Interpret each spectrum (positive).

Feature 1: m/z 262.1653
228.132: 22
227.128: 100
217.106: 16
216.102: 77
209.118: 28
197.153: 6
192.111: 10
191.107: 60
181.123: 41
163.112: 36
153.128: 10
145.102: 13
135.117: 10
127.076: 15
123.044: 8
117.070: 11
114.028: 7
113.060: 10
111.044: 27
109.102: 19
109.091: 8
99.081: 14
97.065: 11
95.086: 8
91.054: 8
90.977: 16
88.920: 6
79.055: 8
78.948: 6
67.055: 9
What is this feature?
Ion C12H24NO5+, likely [M+NH4]+ of C12H20O5; structure open. Elutes at 197 s.
Annotated peaks: 227.128: C12H19O4+ loss of H2O + NH3 | 209.118: C12H17O3+ loss of 2 H2O + NH3 | 191.107: C12H15O2+ loss of H9NO3 | 181.123: C11H17O2+ loss of CH7NO3 | 163.112: C11H15O+ loss of CH9NO4 | 153.128: C10H17O+ loss of C2H7NO4 | 145.102: C11H13+ loss of CH11NO5 | 135.117: C10H15+ loss of C2H9NO5 | 127.076: C7H11O2+ loss of C5H13NO3 | 123.044: C7H7O2+ loss of C5H17NO3 | 117.070: C9H9+ loss of C3H15NO5 | 113.060: C6H9O2+ loss of C6H15NO3 | 111.044: C6H7O2+ loss of C6H17NO3 | 109.102: C8H13+ loss of C4H11NO5 | 99.081: C6H11O+ loss of C6H13NO4 | 97.065: C6H9O+ loss of C6H15NO4 | 95.086: C7H11+ loss of C5H13NO5 | 91.054: C7H7+ loss of C5H17NO5 | 79.055: C6H7+ loss of C6H17NO5 | 67.055: C5H7+ loss of C7H17NO5
Possible structures for C12H20O5 [M+NH4]+ (probability): 4-Oxododecanedioic acid, O=C(O)CCCCCCCC(=O)CCC(=O)O 30% | 6-Oxododecanedioic acid, O=C(O)CCCCCC(=O)CCCCC(=O)O 4% | not listed 66%

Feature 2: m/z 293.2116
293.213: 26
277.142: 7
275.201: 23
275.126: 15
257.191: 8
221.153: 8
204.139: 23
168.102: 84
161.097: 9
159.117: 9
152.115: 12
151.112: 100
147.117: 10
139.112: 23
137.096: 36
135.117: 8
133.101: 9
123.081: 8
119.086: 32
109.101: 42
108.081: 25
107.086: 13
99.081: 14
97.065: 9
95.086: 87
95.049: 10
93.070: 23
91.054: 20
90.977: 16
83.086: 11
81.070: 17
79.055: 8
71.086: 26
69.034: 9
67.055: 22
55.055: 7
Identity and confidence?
The ion is C18H29O3+. Elutes at 199 s.
Annotated peaks: 293.213: C18H29O3+ precursor | 275.201: C18H27O2+ loss of H2O | 257.191: C18H25O+ loss of 2 H2O | 221.153: C14H21O2+ loss of C4H8O | 161.097: C11H13O+ loss of C7H16O2 | 159.117: C12H15+ loss of C6H14O3 | 151.112: C10H15O+ loss of C8H14O2 | 147.117: C11H15+ loss of C7H14O3 | 139.112: C9H15O+ loss of C9H14O2 | 137.096: C9H13O+ loss of C9H16O2 | 135.117: C10H15+ loss of C8H14O3 | 133.101: C10H13+ loss of C8H16O3 | 123.081: C8H11O+ loss of C10H18O2 | 119.086: C9H11+ loss of C9H18O3 | 109.101: C8H13+ loss of C10H16O3 | 107.086: C8H11+ loss of C10H18O3 | 99.081: C6H11O+ loss of C12H18O2 | 97.065: C6H9O+ loss of C12H20O2 | 95.086: C7H11+ loss of C11H18O3 | 95.049: C6H7O+ loss of C12H22O2 | 93.070: C7H9+ | 91.054: C7H7+ | 83.086: C6H11+ | 81.070: C6H9+ | 79.055: C6H7+ | 71.086: C5H11+ | 69.034: C4H5O+ | 67.055: C5H7+ | 55.055: C4H7+

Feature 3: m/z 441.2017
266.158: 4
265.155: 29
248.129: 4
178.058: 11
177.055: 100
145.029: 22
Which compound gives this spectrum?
Putatively Diferuloyl putrescine (C24H28N2O6, [M+H]+): COc1cc(C=CC(=O)NCCCCNC(=O)C=Cc2ccc(O)c(OC)c2)ccc1O. Elutes at 204 s.
Annotated peaks: 265.155: C14H21N2O3+ (piece *NCCCCNC(=O)C=Cc1ccc(O)c(OC)c1) | 248.129: C14H18NO3+ (piece *CCCCNC(=O)C=Cc1ccc(O)c(OC)c1) | 177.055: C10H9O3+ feruloyl acylium | 145.029: C9H5O2+

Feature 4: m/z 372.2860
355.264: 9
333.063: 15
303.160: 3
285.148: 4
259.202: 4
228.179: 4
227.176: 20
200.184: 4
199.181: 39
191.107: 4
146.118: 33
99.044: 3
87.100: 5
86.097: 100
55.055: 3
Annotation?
Ion C19H38N3O4+, likely [M+H]+ of C19H37N3O4; structure open. Elutes at 205 s.
Annotated peaks: 259.202: C13H27N2O3+ loss of C6H11NO | 227.176: C12H23N2O2+ loss of C7H15NO2 | 199.181: C11H23N2O+ loss of C8H15NO3 | 191.107: C12H15O2+ loss of C7H23N3O2 | 146.118: C7H16NO2+ | 86.097: C5H12N+

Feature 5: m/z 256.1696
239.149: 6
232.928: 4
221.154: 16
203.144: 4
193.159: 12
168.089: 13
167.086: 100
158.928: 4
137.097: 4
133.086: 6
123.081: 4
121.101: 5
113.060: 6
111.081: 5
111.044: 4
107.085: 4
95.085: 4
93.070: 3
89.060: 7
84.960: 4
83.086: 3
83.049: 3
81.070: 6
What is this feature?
The ion is C17H22NO+. Elutes at 206 s.
Annotated peaks: 167.086: C13H11+ loss of C4H11NO | 121.101: C9H13+ loss of C8H9NO | 111.081: C7H11O+ loss of C10H11N | 95.085: C7H11+ loss of C10H11NO | 81.070: C6H9+ loss of C11H13NO

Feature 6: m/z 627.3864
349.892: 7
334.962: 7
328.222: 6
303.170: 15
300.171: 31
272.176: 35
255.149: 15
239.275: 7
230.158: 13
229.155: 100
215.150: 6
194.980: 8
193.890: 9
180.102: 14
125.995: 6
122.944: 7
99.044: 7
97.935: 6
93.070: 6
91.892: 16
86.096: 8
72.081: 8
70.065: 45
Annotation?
Ion C33H51N6O6+, likely [M+H]+ of C33H50N6O6; structure open. Class: Polypeptides. Elutes at 209 s.
Annotated peaks: 303.170: C17H23N2O3+ | 300.171: C17H22N3O2+ | 272.176: C16H22N3O+ | 255.149: C16H19N2O+ | 239.275: C17H35+ | 229.155: C11H21N2O3+ | 215.150: C9H19N4O2+ | 180.102: C10H14NO2+ | 99.044: C5H7O2+ | 93.070: C7H9+ | 86.096: C5H12N+ | 72.081: C4H10N+ | 70.065: C4H8N+

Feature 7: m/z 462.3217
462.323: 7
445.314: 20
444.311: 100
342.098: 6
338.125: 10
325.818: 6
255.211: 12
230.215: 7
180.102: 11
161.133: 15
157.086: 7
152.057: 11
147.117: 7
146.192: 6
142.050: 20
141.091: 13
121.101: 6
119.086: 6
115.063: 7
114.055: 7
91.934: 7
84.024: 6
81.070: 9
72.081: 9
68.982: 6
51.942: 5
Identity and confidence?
The ion is C27H44NO5+. Class: Steroids and steroid derivatives. Elutes at 211 s.
Annotated peaks: 462.323: C27H44NO5+ precursor | 444.311: C27H42NO4+ loss of H2O | 255.211: C19H27+ | 180.102: C10H14NO2+ | 161.133: C12H17+ | 157.086: C8H13O3+ | 147.117: C11H15+ | 142.050: C6H8NO3+ | 141.091: C8H13O2+ | 121.101: C9H13+ | 119.086: C9H11+ | 114.055: C5H8NO2+ | 81.070: C6H9+ | 72.081: C4H10N+

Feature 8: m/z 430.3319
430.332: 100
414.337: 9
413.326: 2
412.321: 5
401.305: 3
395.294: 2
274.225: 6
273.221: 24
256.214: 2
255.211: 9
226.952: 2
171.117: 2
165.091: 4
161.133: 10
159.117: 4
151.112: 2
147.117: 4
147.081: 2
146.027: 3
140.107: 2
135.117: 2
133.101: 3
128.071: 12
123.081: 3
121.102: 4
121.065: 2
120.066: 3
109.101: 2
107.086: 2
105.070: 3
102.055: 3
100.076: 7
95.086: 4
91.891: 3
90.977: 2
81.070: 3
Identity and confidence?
The ion is C27H44NO3+. Class: Steroids and steroid derivatives. Elutes at 213 s.
Annotated peaks: 430.332: C27H44NO3+ precursor | 412.321: C27H42NO2+ loss of H2O | 401.305: C26H41O3+ loss of CH3N | 273.221: C19H29O+ loss of C8H15NO2 | 255.211: C19H27+ loss of C8H17NO3 | 171.117: C13H15+ | 165.091: C10H13O2+ | 161.133: C12H17+ | 159.117: C12H15+ | 151.112: C10H15O+ | 147.117: C11H15+ | 147.081: C10H11O+ | 140.107: C8H14NO+ | 135.117: C10H15+ | 133.101: C10H13+ | 128.071: C6H10NO2+ | 123.081: C8H11O+ | 121.102: C9H13+ | 121.065: C8H9O+ | 120.066: C4H10NO3+ | 109.101: C8H13+ | 107.086: C8H11+ | 105.070: C8H9+ | 102.055: C4H8NO2+ | 100.076: C5H10NO+ | 95.086: C7H11+ | 81.070: C6H9+

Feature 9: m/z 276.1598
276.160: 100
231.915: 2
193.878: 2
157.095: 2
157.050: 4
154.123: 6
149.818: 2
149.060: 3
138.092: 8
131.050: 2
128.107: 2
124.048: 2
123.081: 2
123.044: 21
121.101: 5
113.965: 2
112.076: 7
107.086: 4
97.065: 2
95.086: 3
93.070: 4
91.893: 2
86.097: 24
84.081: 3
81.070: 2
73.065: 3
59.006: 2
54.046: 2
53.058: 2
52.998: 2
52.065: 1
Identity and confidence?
Ion C16H22NO3+, likely [M+H]+ of C16H21NO3; structure open. Elutes at 216 s.
Annotated peaks: 276.160: C16H22NO3+ precursor | 154.123: C9H16NO+ loss of C7H6O2 | 149.060: C9H9O2+ loss of C7H13NO | 138.092: C8H12NO+ loss of C8H10O2 | 131.050: C9H7O+ loss of C7H15NO2 | 128.107: C7H14NO+ loss of C9H8O2 | 123.081: C8H11O+ loss of C8H11NO2 | 123.044: C7H7O2+ loss of C9H15NO | 121.101: C9H13+ loss of C7H9NO3 | 112.076: C6H10NO+ loss of C10H12O2 | 107.086: C8H11+ loss of C8H11NO3 | 97.065: C6H9O+ loss of C10H13NO2 | 95.086: C7H11+ loss of C9H11NO3 | 93.070: C7H9+ loss of C9H13NO3 | 86.097: C5H12N+ loss of C11H10O3 | 84.081: C5H10N+ loss of C11H12O3 | 81.070: C6H9+ loss of C10H13NO3 | 73.065: C4H9O+
Possible structures for C16H21NO3 [M+H]+ (probability): O=C(C=CCCc1ccc(O)c(O)c1)N1CCCCC1 (in silico) 18% | not listed 82%

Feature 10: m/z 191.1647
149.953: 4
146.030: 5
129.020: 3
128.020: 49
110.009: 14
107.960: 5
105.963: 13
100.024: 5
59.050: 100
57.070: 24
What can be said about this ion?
Ion C10H23O3+, likely [M+H]+ of C10H22O3; structure open. Elutes at 219 s.
Annotated peaks: 59.050: C3H7O+ loss of C7H16O2 | 57.070: C4H9+ loss of C6H14O3
Possible structures for C10H22O3 [M+H]+ (probability): 1-(1-butoxypropan-2-yloxy)propan-2-ol, CCCCOCC(C)OCC(C)O 27% | 2-(2-butoxypropoxy)propan-1-ol, CCCCOC(C)COC(C)CO 5% | 3-(3-butoxypropoxy)propan-1-ol, CCCCOCCCOCCCO (in silico) 3% | 1-(2-butoxypropoxy)propan-2-ol, CCCCOC(C)COCC(C)O 3% | not listed 62%

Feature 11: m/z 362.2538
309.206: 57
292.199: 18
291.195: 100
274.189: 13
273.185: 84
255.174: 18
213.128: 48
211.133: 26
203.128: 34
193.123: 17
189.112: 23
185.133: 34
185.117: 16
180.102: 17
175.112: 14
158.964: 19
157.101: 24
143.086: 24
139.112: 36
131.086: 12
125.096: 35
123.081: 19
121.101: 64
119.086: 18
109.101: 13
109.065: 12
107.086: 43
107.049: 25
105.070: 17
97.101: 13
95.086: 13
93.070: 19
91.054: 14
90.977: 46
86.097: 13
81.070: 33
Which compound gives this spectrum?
Ion C18H36NO6+, likely [M+NH4]+ of C18H32O6; structure open. Elutes at 219 s.
Annotated peaks: 309.206: C18H29O4+ loss of 2 H2O + NH3 | 291.195: C18H27O3+ loss of H9NO3 | 273.185: C18H25O2+ loss of H11NO4 | 203.128: C10H19O4+ loss of C8H17NO2 | 193.123: C12H17O2+ loss of C6H19NO4 | 189.112: C9H17O4+ loss of C9H19NO2 | 185.133: C14H17+ loss of C4H19NO6 | 185.117: C10H17O3+ loss of C8H19NO3 | 180.102: C10H14NO2+ loss of C8H22O4 | 175.112: C12H15O+ loss of C6H21NO5 | 157.101: C12H13+ | 143.086: C11H11+ | 139.112: C9H15O+ | 131.086: C10H11+ | 125.096: C8H13O+ | 123.081: C8H11O+ | 121.101: C9H13+ | 119.086: C9H11+ | 109.101: C8H13+ | 109.065: C7H9O+ | 107.086: C8H11+ | 107.049: C7H7O+ | 105.070: C8H9+ | 97.101: C7H13+ | 95.086: C7H11+ | 93.070: C7H9+ | 91.054: C7H7+ | 81.070: C6H9+
Possible structures for C18H32O6 [M+NH4]+ (probability): delta14-10-PhytoF, CCC(O)C=CC1OC(C(O)CCCCCCCC(=O)O)CC1O 14% | delta14-9-PhytoF, CCC(O)C=CC(O)C1CC(O)C(CCCCCCCC(=O)O)O1 7% | FA 18:2+4O, CCC(O)C1CC(O)C(C=CC(O)CCCCCCCC(=O)O)O1 4% | 9-hydroxy-10-oxooctadecanedioic acid, O=C(O)CCCCCCCC(=O)C(O)CCCCCCCC(=O)O 3% | not listed 72%

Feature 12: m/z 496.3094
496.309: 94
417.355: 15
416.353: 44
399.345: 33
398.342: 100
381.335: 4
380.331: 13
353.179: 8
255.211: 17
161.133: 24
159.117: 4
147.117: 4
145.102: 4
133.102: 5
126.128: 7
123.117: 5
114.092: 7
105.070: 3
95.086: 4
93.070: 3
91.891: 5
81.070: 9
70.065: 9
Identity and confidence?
Ion C27H46NO5S+, likely [M+H]+ of C27H45NO5S; structure open. Elutes at 220 s.
Annotated peaks: 496.309: C27H46NO5S+ precursor | 416.353: C27H46NO2+ loss of SO3 | 398.342: C27H44NO+ loss of H2O4S | 353.179: C19H29O4S+ loss of C8H17NO | 255.211: C19H27+ | 161.133: C12H17+ | 147.117: C11H15+ | 133.102: C10H13+ | 126.128: C8H16N+ | 123.117: C9H15+ | 114.092: C6H12NO+ | 81.070: C6H9+ | 70.065: C4H8N+
Possible structures for C27H45NO5S [M+H]+ (probability): CC1CCC2(NC1)OC1CC3C4CCC5CC(OS(=O)(=O)O)CCC5(C)C4CCC3(C)C1C2C (in silico) 19% | not listed 81%

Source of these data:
Species: Homo sapiens
Acquired on: Q Exactive
Preparation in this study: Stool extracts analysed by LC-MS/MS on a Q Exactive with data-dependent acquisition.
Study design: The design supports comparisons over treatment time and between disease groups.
Clinical group: Crohn's disease
Material: feces
Time: week 2
Title: Untargeted Metabolomics Samples UCSD
Keywords: untargeted metabolomics, LCMS
